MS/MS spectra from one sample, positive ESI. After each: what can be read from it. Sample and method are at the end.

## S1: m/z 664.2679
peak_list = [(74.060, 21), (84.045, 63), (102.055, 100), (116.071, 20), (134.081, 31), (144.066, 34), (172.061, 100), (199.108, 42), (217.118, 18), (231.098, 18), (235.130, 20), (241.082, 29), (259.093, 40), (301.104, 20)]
Likely formula C26H41N5O15 ([M+H]+, ion C26H42N5O15+). Class: Carboxylic acids and derivatives. It comes off at 2.6 min.
Fragment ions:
- 74.060 C3H8NO+
- 84.045 C4H6NO+
- 102.055 C4H8NO2+
- 116.071 C5H10NO2+
- 134.081 C5H12NO3+
- 144.066 C6H10NO3+
- 172.061 C7H10NO4+
- 199.108 C9H15N2O3+
- 217.118 C9H17N2O4+
- 231.098 C9H15N2O5+
- 235.130 C9H19N2O5+
- 241.082 C10H13N2O5+
- 259.093 C10H15N2O6+
- 301.104 C12H17N2O7+
Chance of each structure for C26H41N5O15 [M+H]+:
- COC(=O)C(NC(=O)C(NC(=O)C(CCC(=O)O)NC(=O)C(CCC(=O)O)NC(=O)C(CCC(=O)O)NC(C)=O)C(C)O)C(C)O (in silico) (12%)
- not listed (88%)

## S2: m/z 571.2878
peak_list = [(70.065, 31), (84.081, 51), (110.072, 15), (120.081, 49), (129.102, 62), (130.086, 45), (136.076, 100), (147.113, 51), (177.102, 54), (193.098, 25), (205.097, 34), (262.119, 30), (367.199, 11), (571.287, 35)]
Likely formula C28H38N6O7 ([M+H]+, ion C28H39N6O7+). Class: Polypeptides. It comes off at 2.8 min.
Fragment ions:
- 70.065 C4H8N+
- 84.081 C5H10N+
- 110.072 C5H8N3+
- 120.081 C8H10N+
- 130.086 C6H12NO2+
- 136.076 C8H10NO+
- 147.113 C6H15N2O2+
- 177.102 C10H13N2O+
- 193.098 C10H13N2O2+
- 205.097 C11H13N2O2+
- 262.119 C13H16N3O3+
- 367.199 C17H27N4O5+
- 571.287 C28H39N6O7+ precursor
Chance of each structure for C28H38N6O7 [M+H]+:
- NCCCCC(NC(=O)C(Cc1ccc(O)cc1)NC(=O)CNC(=O)C(Cc1ccccc1)NC(=O)CN)C(=O)O (in silico) (22%)
- NCCCCC(NC(=O)C(Cc1ccccc1)NC(=O)CNC(=O)CNC(=O)C(N)Cc1ccc(O)cc1)C(=O)O (3%)
- not listed (75%)

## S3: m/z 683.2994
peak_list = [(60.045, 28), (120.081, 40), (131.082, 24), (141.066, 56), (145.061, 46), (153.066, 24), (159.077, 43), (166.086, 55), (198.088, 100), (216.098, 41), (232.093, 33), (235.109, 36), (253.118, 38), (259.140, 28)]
Likely formula C28H42N8O12 ([M+H]+, ion C28H43N8O12+). Class: Polypeptides. It comes off at 2.8 min.
Fragment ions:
- 60.045 C2H6NO+
- 120.081 C8H10N+
- 131.082 C5H11N2O2+
- 141.066 C6H9N2O2+
- 145.061 C5H9N2O3+
- 153.066 C7H9N2O2+
- 159.077 C6H11N2O3+
- 166.086 C9H12NO2+
- 198.088 C8H12N3O3+
- 216.098 C8H14N3O4+
- 232.093 C8H14N3O5+
- 235.109 C12H15N2O3+
- 259.140 C10H19N4O4+

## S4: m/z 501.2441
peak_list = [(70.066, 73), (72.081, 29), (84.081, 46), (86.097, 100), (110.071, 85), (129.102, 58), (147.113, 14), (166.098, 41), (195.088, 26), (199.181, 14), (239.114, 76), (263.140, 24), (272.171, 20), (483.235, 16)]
Likely formula C24H32N6O6 ([M+H]+, ion C24H33N6O6+). Class: Polypeptides. It comes off at 2.8 min.
Fragment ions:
- 70.066 C4H8N+
- 72.081 C4H10N+
- 84.081 C5H10N+
- 86.097 C5H12N+
- 110.071 C5H8N3+
- 147.113 C6H15N2O2+
- 166.098 C8H12N3O+
- 195.088 C8H11N4O2+
- 199.181 C11H23N2O+
- 239.114 C10H15N4O3+
- 263.140 C14H19N2O3+
- 483.235 C24H31N6O5+ (H2O lost)
Chance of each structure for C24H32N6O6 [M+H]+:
- CC(O)C(NC(=O)C(N)Cc1cnc[nH]1)C(=O)N1CCCC1C(=O)NC(Cc1ccccc1)C(=O)O (in silico) (21%)
- not listed (79%)

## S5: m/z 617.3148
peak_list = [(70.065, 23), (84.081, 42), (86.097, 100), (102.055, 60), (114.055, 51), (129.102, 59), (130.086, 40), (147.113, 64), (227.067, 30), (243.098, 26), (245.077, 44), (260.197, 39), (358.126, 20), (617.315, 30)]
Likely formula C26H44N6O11 ([M+H]+, ion C26H45N6O11+). Class: Polypeptides. It comes off at 2.8 min.
Fragment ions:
- 70.065 C4H8N+
- 84.081 C5H10N+
- 86.097 C5H12N+
- 102.055 C4H8NO2+
- 114.055 C5H8NO2+
- 130.086 C6H12NO2+
- 147.113 C6H15N2O2+
- 227.067 C9H11N2O5+
- 243.098 C10H15N2O5+
- 245.077 C9H13N2O6+
- 260.197 C12H26N3O3+
- 358.126 C14H20N3O8+
- 617.315 C26H45N6O11+ precursor
Chance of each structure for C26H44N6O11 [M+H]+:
- CCC(C)C(NC(=O)C(CC(=O)O)NC(=O)C(CCC(=O)O)NC(=O)C(C)NC(C)=O)C(=O)NC(CCCCN)C(=O)O (in silico) (17%)
- not listed (83%)

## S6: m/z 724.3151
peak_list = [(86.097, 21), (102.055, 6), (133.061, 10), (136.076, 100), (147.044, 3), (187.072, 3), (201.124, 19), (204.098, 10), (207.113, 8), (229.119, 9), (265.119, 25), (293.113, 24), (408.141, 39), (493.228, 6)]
Likely formula C31H45N7O13 ([M+H]+, ion C31H46N7O13+). It comes off at 2.8 min.
Fragment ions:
- 86.097 C5H12N+
- 102.055 C4H8NO2+
- 133.061 C4H9N2O3+
- 136.076 C8H10NO+
- 201.124 C9H17N2O3+
- 204.098 C7H14N3O4+
- 207.113 C11H15N2O2+
- 229.119 C10H17N2O4+
- 265.119 C13H17N2O4+
- 408.141 C18H22N3O8+
- 493.228 C22H37O12+

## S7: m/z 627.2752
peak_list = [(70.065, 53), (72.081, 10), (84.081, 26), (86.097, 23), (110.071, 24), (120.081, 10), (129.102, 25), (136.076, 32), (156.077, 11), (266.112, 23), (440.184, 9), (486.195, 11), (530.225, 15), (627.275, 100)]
Likely formula C28H40N6O9 ([M+Na]+, ion C28H40N6NaO9+). Class: Polypeptides. Another ion of the same compound would help confirm this. It comes off at 2.8 min.
Fragment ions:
- 70.065 C4H8N+
- 72.081 C4H10N+
- 84.081 C5H10N+
- 86.097 C5H12N+
- 110.071 C5H8N3+
- 120.081 C8H10N+
- 136.076 C8H10NO+
- 156.077 C6H10N3O2+
- 486.195 C21H29N5NaO7+
- 530.225 C25H32N5O8+ (C3H8NNaO lost)
- 627.275 C28H40N6NaO9+ precursor

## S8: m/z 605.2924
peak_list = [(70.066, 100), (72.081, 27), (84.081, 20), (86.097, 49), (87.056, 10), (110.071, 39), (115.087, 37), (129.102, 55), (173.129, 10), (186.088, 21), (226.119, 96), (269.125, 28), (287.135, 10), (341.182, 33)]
Likely formula C28H40N6O9 ([M+H]+, ion C28H41N6O9+). Class: Polypeptides. It comes off at 2.9 min.
Fragment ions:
- 70.066 C4H8N+
- 72.081 C4H10N+
- 84.081 C5H10N+
- 86.097 C5H12N+
- 87.056 C3H7N2O+
- 110.071 C5H8N3+
- 115.087 C5H11N2O+
- 173.129 C8H17N2O2+
- 186.088 C7H12N3O3+
- 226.119 C10H16N3O3+
- 269.125 C11H17N4O4+
Chance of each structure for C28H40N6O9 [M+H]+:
- CC(O)C(N)C(=O)NC(Cc1ccc(O)cc1)C(=O)N1CCCC1C(=O)NC(CCC(N)=O)C(=O)N1CCCC1C(=O)O (in silico) (8%)
- CC(O)C(NC(=O)C(N)Cc1ccc(O)cc1)C(=O)N1CCCC1C(=O)NC(CCC(N)=O)C(=O)N1CCCC1C(=O)O (in silico) (4%)
- not listed (88%)

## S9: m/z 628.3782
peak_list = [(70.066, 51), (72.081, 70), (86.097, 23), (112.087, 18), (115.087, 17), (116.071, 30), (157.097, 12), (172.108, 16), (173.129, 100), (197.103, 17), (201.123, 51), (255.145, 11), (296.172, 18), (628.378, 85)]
Likely formula C27H49N9O8 ([M+H]+, ion C27H50N9O8+). It comes off at 2.9 min.
Fragment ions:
- 70.066 C4H8N+
- 72.081 C4H10N+
- 86.097 C5H12N+
- 112.087 C5H10N3+
- 115.087 C5H11N2O+
- 116.071 C5H10NO2+
- 157.097 C7H13N2O2+
- 172.108 C7H14N3O2+
- 173.129 C8H17N2O2+
- 197.103 C8H13N4O2+
- 201.123 C9H17N2O3+
- 628.378 C27H50N9O8+ precursor

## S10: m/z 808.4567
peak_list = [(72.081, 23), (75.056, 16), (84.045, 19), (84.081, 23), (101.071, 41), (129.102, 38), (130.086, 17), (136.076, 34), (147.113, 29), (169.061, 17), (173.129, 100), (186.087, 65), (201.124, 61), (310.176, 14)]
Likely formula C37H61N9O11 ([M+H]+, ion C37H62N9O11+). It comes off at 3.1 min.
Fragment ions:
- 72.081 C4H10N+
- 75.056 C2H7N2O+
- 84.045 C4H6NO+
- 84.081 C5H10N+
- 101.071 C4H9N2O+
- 130.086 C6H12NO2+
- 136.076 C8H10NO+
- 147.113 C6H15N2O2+
- 169.061 C7H9N2O3+
- 173.129 C8H17N2O2+
- 186.087 C7H12N3O3+
- 201.124 C9H17N2O3+
- 310.176 C15H24N3O4+

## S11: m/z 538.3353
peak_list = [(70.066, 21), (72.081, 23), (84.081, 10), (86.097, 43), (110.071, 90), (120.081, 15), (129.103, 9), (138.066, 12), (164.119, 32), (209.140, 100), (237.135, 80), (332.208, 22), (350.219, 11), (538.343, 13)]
Likely formula C25H43N7O6 ([M+H]+, ion C25H44N7O6+). Class: Polypeptides. It comes off at 3.9 min.
Fragment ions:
- 70.066 C4H8N+
- 72.081 C4H10N+
- 84.081 C5H10N+
- 86.097 C5H12N+
- 110.071 C5H8N3+
- 120.081 C8H10N+
- 138.066 C6H8N3O+
- 164.119 C9H14N3+
- 209.140 C10H17N4O+
- 237.135 C11H17N4O2+
- 332.208 C17H26N5O2+
- 350.219 C17H28N5O3+

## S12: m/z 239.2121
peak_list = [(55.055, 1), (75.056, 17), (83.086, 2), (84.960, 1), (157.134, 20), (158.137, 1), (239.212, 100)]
Likely formula C14H26N2O ([M+H]+, ion C14H27N2O+). It comes off at 4.8 min.
Fragment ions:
- 55.055 C4H7+
- 75.056 C2H7N2O+
- 83.086 C6H11+
- 157.134 C8H17N2O+ (C6H10 lost)
- 239.212 C14H27N2O+ precursor

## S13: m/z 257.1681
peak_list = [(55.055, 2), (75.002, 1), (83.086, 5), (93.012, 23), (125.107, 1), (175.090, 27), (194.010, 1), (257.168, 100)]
Likely formula C13H24N2OS ([M+H]+, ion C13H25N2OS+). It comes off at 5.2 min.
Fragment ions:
- 55.055 C4H7+
- 83.086 C6H11+
- 175.090 C7H15N2OS+ (C6H10 lost)
- 257.168 C13H25N2OS+ precursor

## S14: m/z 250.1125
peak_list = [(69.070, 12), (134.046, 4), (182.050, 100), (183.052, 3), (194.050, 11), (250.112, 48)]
Likely formula C11H15N5S ([M+H]+, ion C11H16N5S+). It comes off at 5.5 min.
Fragment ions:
- 69.070 C5H9+
- 134.046 C5H4N5+
- 182.050 C6H8N5S+ (C5H8 lost)
- 194.050 C7H8N5S+ (C4H8 lost)
- 250.112 C11H16N5S+ precursor
Chance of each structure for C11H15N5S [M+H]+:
- N-(3-methylbut-2-enyl)-2-methylsulfanyl-7H-purin-6-amine, CSc1nc(NCC=C(C)C)c2[nH]cnc2n1 (37%)
- not listed (63%)

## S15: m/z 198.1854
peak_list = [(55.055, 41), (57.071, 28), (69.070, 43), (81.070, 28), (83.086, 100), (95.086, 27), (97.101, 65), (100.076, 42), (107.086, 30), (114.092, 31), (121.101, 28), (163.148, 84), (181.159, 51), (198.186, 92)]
Ion formula C12H24NO+; adduct and structure open. It comes off at 5.6 min.
Fragment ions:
- 55.055 C4H7+
- 57.071 C4H9+
- 69.070 C5H9+
- 81.070 C6H9+
- 83.086 C6H11+
- 95.086 C7H11+
- 97.101 C7H13+
- 100.076 C5H10NO+ (C7H14 lost)
- 107.086 C8H11+ (C4H13NO lost)
- 114.092 C6H12NO+ (C6H12 lost)
- 121.101 C9H13+ (C3H11NO lost)
- 163.148 C12H19+ (H2O + NH3 lost)
- 181.159 C12H21O+ (NH3 lost)
- 198.186 C12H24NO+ precursor

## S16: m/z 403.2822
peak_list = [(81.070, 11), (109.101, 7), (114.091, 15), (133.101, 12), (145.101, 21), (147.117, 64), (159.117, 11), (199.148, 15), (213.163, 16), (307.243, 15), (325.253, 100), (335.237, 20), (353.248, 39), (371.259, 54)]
Likely formula C25H38O4 ([M+H]+, ion C25H39O4+). Class: Steroids and steroid derivatives. It comes off at 6.4 min.
Fragment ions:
- 81.070 C6H9+
- 109.101 C8H13+
- 133.101 C10H13+
- 145.101 C11H13+
- 147.117 C11H15+
- 159.117 C12H15+
- 199.148 C15H19+
- 213.163 C16H21+
- 307.243 C23H31+ (C2H8O4 lost)
- 325.253 C23H33O+ (C2H6O3 lost)
- 335.237 C24H31O+ (CH8O3 lost)
- 353.248 C24H33O2+ (CH6O2 lost)
- 371.259 C24H35O3+ (CH4O lost)
Chance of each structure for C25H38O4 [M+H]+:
- COC(=O)CCC(C)C1CCC2C3CCC4CC(=O)CCC4(C)C3CC(=O)C12C (27%)
- COC(=O)CCC(C)C1CCC2C3CCC4CC5CCC4(C)C3(O5)C(=O)CC12C (5%)
- COC(=O)CCC(C)C1CCC2C3C(=O)CC4CCCCC4(C)C3C(=O)CC12C (3%)
- not listed (65%)

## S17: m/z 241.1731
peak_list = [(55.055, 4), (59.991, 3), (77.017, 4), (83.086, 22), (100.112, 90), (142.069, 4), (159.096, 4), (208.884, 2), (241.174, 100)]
Putatively N,N'-Dicyclohexylthiourea (C13H24N2S, [M+H]+): C1CCCC(NC(=S)NC2CCCCC2)C1 Regioisomers cannot be ruled out by MS2. It comes off at 6.6 min.
Fragment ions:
- 55.055 C4H7+
- 59.991 CH2NS+
- 83.086 C6H11+ (piece *C1CCCCC1)
- 100.112 C6H14N+ (piece *NC1CCCCC1)
- 142.069 C7H12NS+ (piece *C(=S)NC1CCCCC1)
- 159.096 C7H15N2S+ (piece *NC(=S)NC1CCCCC1)
- 241.174 C13H25N2S+ precursor

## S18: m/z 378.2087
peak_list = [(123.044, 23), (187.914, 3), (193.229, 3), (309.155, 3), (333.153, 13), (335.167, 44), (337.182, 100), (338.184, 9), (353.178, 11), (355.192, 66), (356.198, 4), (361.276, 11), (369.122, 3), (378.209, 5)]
Unknown. It comes off at 7.4 min.

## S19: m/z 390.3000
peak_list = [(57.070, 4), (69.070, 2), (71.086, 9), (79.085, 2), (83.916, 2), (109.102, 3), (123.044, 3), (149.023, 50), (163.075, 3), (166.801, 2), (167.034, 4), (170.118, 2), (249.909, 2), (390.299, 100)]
Best ion formula, uncertain: C24H40NO3+. Class: Benzene and substituted derivatives. It comes off at 7.5 min.
Fragment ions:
- 57.070 C4H9+
- 69.070 C5H9+
- 71.086 C5H11+
- 109.102 C8H13+
- 123.044 C7H7O2+
- 149.023 C8H5O3+
- 163.075 C10H11O2+
- 390.299 C24H40NO3+ precursor

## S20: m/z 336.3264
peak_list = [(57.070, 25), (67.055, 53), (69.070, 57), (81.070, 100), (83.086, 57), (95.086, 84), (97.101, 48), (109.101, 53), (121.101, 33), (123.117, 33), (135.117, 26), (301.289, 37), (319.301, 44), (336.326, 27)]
Ion formula C22H42NO+; adduct and structure open. It comes off at 7.7 min.
Fragment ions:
- 57.070 C4H9+
- 67.055 C5H7+
- 69.070 C5H9+
- 81.070 C6H9+
- 83.086 C6H11+
- 95.086 C7H11+
- 97.101 C7H13+
- 109.101 C8H13+
- 121.101 C9H13+
- 123.117 C9H15+
- 135.117 C10H15+
- 301.289 C22H37+ (H2O + NH3 lost)
- 319.301 C22H39O+ (NH3 lost)
- 336.326 C22H42NO+ precursor

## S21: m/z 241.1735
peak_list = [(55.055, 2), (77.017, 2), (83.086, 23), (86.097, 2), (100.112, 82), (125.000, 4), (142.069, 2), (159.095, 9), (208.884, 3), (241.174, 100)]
C13H24N2S, seen as [M+H]+. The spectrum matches N,N'-Dicyclohexylthiourea, S=C(NC1CCCCC1)NC1CCCCC1 (MSI level 2). It comes off at 7.8 min.
Fragment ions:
- 55.055 C4H7+
- 83.086 C6H11+ (piece *C1CCCCC1)
- 100.112 C6H14N+ (piece *NC1CCCCC1)
- 142.069 C7H12NS+ (piece *C(=S)NC1CCCCC1)
- 159.095 C7H15N2S+ (piece *NC(=S)NC1CCCCC1)
- 241.174 C13H25N2S+ precursor

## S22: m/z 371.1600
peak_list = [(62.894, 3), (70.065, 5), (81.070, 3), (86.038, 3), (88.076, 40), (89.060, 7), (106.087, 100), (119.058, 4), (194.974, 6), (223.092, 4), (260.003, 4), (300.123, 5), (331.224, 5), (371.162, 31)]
C20H23N2O5+ fits the precursor and fragments; [M+H]+ of C20H22N2O5. Structure not assigned. It comes off at 7.8 min.
Fragment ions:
- 70.065 C4H8N+
- 88.076 C4H10NO+
- 106.087 C4H12NO2+
- 300.123 C17H18NO4+ (C3H5NO lost)
- 371.162 C20H23N2O5+ precursor

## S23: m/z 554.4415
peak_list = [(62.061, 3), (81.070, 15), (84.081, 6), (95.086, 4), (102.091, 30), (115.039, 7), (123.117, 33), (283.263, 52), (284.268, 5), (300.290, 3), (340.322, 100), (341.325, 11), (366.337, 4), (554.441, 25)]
Ion formula C32H60NO6+; adduct and structure open. Class: Fatty Acyls. It comes off at 7.8 min.
Fragment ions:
- 81.070 C6H9+
- 84.081 C5H10N+
- 95.086 C7H11+
- 102.091 C5H12NO+
- 115.039 C5H7O3+
- 123.117 C9H15+
- 283.263 C18H35O2+
- 340.322 C21H42NO2+
- 366.337 C23H44NO2+
- 554.441 C32H60NO6+ precursor

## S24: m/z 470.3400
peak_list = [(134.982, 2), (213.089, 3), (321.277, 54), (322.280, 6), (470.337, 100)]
Unknown. It comes off at 7.9 min.

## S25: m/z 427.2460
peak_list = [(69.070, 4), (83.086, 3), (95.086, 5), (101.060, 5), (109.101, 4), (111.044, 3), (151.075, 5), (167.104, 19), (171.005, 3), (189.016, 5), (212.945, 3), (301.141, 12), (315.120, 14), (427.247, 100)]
Likely formula C24H36O5 ([M+Na]+, ion C24H36NaO5+). Class: Benzene and substituted derivatives. It comes off at 7.9 min.
Fragment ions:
- 69.070 C5H9+
- 83.086 C6H11+
- 95.086 C7H11+
- 101.060 C5H9O2+
- 109.101 C8H13+
- 111.044 C6H7O2+
- 151.075 C9H11O2+
- 167.104 C8H16NaO2+
- 189.016 C8H6NaO4+
- 301.141 C16H22NaO4+
- 315.120 C16H20NaO5+
- 427.247 C24H36NaO5+ precursor
Chance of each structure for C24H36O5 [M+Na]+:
- CCCCC(CC)COC(=O)c1ccccc1C(=O)OCC(CC)CCC(C)=O (in silico) (8%)
- 2-O-octanoyl 1-O-octyl benzene-1,2-dicarboxylate, CCCCCCCCOC(=O)c1ccccc1C(=O)OC(=O)CCCCCCC (5%)
- not listed (87%)

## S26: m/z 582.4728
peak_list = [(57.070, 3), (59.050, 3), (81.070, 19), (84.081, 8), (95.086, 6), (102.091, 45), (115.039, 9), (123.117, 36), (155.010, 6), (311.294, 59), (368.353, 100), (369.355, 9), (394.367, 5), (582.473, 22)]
Ion formula C34H64NO6+; adduct and structure open. It comes off at 8.3 min.
Fragment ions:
- 81.070 C6H9+
- 84.081 C5H10N+
- 95.086 C7H11+
- 102.091 C5H12NO+
- 115.039 C5H7O3+
- 123.117 C9H15+
- 311.294 C20H39O2+
- 368.353 C23H46NO2+
- 394.367 C25H48NO2+
- 582.473 C34H64NO6+ precursor

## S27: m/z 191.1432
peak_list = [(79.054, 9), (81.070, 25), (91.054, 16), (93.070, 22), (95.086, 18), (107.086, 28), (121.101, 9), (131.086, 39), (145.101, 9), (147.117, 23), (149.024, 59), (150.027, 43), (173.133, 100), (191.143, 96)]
Ion formula C13H19O+; adduct and structure open. It comes off at 8.4 min.
Fragment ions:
- 79.054 C6H7+
- 81.070 C6H9+
- 91.054 C7H7+
- 93.070 C7H9+ (C6H10O lost)
- 95.086 C7H11+ (C6H8O lost)
- 107.086 C8H11+ (C5H8O lost)
- 121.101 C9H13+ (C4H6O lost)
- 131.086 C10H11+ (C3H8O lost)
- 145.101 C11H13+ (C2H6O lost)
- 147.117 C11H15+ (C2H4O lost)
- 173.133 C13H17+ (H2O lost)
- 191.143 C13H19O+ precursor

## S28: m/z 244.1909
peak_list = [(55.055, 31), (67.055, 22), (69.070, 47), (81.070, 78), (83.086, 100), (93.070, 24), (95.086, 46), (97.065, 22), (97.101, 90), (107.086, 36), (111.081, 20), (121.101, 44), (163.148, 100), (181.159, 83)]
Ion formula C13H26NO3+; adduct and structure open. Class: Fatty Acyls. It comes off at 8.4 min.
Fragment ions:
- 55.055 C4H7+
- 67.055 C5H7+
- 69.070 C5H9+
- 81.070 C6H9+
- 83.086 C6H11+
- 93.070 C7H9+
- 95.086 C7H11+
- 97.065 C6H9O+
- 97.101 C7H13+
- 107.086 C8H11+
- 111.081 C7H11O+
- 121.101 C9H13+
- 163.148 C12H19+ (CH7NO3 lost)
- 181.159 C12H21O+ (CH5NO2 lost)

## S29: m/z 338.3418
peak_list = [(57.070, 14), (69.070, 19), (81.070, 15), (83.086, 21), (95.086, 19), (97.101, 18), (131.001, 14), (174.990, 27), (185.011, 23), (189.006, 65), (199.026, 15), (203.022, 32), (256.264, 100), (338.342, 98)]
Ion formula C22H44NO+; adduct and structure open. It comes off at 8.5 min.
Fragment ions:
- 57.070 C4H9+
- 69.070 C5H9+
- 81.070 C6H9+
- 83.086 C6H11+
- 95.086 C7H11+
- 97.101 C7H13+
- 256.264 C16H34NO+ (C6H10 lost)
- 338.342 C22H44NO+ precursor

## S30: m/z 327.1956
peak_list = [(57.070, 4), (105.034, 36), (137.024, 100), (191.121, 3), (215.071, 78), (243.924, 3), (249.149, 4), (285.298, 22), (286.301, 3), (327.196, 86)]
Ion formula C21H27O3+; adduct and structure open. Class: Benzene and substituted derivatives. It comes off at 8.6 min.
Fragment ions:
- 57.070 C4H9+
- 105.034 C7H5O+
- 137.024 C7H5O3+
- 215.071 C13H11O3+
- 249.149 C15H21O3+ (C6H6 lost)
- 327.196 C21H27O3+ precursor

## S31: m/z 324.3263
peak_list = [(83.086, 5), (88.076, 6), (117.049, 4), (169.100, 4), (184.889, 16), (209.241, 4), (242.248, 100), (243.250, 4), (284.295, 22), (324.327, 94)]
Likely formula C21H41NO ([M+H]+, ion C21H42NO+). It comes off at 8.7 min.
Fragment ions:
- 83.086 C6H11+
- 88.076 C4H10NO+
- 242.248 C15H32NO+ (C6H10 lost)
- 284.295 C18H38NO+ (C3H4 lost)
- 324.327 C21H42NO+ precursor
Chance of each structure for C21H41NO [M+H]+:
- CCCCCCCCCCCCCCC(=O)NC1CCCCC1 (in silico) (23%)
- not listed (77%)

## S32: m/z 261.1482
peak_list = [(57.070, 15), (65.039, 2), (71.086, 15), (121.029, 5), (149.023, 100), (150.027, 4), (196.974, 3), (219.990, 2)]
Ion formula C16H21O3+; adduct and structure open. Class: Benzene and substituted derivatives. It comes off at 9.0 min.
Fragment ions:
- 57.070 C4H9+
- 71.086 C5H11+
- 121.029 C7H5O2+
- 149.023 C8H5O3+

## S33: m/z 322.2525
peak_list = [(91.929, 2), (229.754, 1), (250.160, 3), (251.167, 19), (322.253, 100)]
Ion formula C23H32N+; adduct and structure open. It comes off at 9.6 min.
Fragment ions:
- 250.160 C18H20N+ (C5H12 lost)
- 251.167 C18H21N+•
- 322.253 C23H32N+ precursor

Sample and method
Species: Mus musculus
Instrument: Q Exactive
Sample: method: reverse phase C18, positive ESI, Q Exactive; extract: methanol-water (1:1); material: caecum
Title: ABX 3D Mouse Plates 1-16
